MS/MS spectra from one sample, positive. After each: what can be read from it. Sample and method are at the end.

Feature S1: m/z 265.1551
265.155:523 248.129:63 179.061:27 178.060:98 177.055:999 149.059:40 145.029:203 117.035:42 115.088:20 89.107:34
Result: The precursor loses H3N (ammonia) to 248.129. Marker ions: 177.055 feruloyl acylium. Level 2: Feruloylputrescine | C14H20N2O3 | [M+H]+ | COc1cc(C=CC(=O)NCCCCN)ccc1O. Class: Cinnamic acids and derivatives. RT = 94 s

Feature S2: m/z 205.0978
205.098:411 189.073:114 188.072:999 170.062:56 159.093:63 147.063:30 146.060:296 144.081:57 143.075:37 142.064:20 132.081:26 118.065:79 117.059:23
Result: Peaks explained: 188.072 C11H10NO2+, 159.093 C10H11N2+, 146.060 C9H8NO+, 144.081 C10H10N+, 132.081 C9H10N+, 118.065 C8H8N+. [M+H]+ of Tryptophan (C11H12N2O2); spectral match. NC(Cc1c[nH]c2ccccc12)C(=O)O The isomer O=C(O)CNCc1c[nH]c2ccccc12 fits about as well. Compound class: Indoles and derivatives. RT = 83 s

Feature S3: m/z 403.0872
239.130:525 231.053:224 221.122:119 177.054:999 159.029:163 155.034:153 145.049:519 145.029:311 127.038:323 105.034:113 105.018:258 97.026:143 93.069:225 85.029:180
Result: Fragments: 177.054 C10H9O3+, 145.049 C6H9O4+, 145.029 C9H5O2+, 127.038 C6H7O3+, 105.018 C3H5O4+, 93.069 C7H9+. C16H19O12+; most likely C16H18O12 as [M+H]+. No structure assigned. RT = 98 s

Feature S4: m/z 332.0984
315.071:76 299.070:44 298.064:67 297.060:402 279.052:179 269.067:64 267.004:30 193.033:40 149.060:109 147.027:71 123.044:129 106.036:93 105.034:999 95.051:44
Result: Fragments: 297.060 C13H13O8+, 105.034 C7H5O+. C13H18NO9+; most likely C13H14O9 as [M+NH4]+. No structure assigned. RT = 99 s.
Ranked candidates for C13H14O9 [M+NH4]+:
  2-benzoyloxy-3,4,5-trihydroxyhexanedioic acid, O=C(OC(C(=O)O)C(O)C(O)C(O)C(=O)O)c1ccccc1 (0.50)
  O=C(OC(C(O)C(=O)O)C(O)C(O)C(=O)O)c1ccccc1 (in silico) (0.04)
  none of these (0.46)

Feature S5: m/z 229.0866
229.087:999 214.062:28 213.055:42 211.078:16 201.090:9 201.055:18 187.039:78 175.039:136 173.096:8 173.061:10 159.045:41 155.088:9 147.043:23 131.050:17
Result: Fragment formulas: 213.055 C13H9O3+, 187.039 C11H7O3+, 175.039 C10H7O3+, 159.045 C10H7O2+. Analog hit: Haplamine | COc1ccc2[nH]c(=O)c3c(c2c1)OC(C)(C)C=C3 | [M+H]+ | delta -29.0265 | -CH3N. Formula C14H12O3, [M+H]+. The scaffold is a hypothesis. RT = 88 s

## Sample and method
Organism: Citrus sinensis
MS platform: maXis 4G
Preparation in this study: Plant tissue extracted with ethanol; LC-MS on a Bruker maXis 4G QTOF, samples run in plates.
Strain: Parson Brown
Hlb disease rating: 2
Material: Leaf
Genotype: rootstock: Sour Orange
Health: Survivor
Data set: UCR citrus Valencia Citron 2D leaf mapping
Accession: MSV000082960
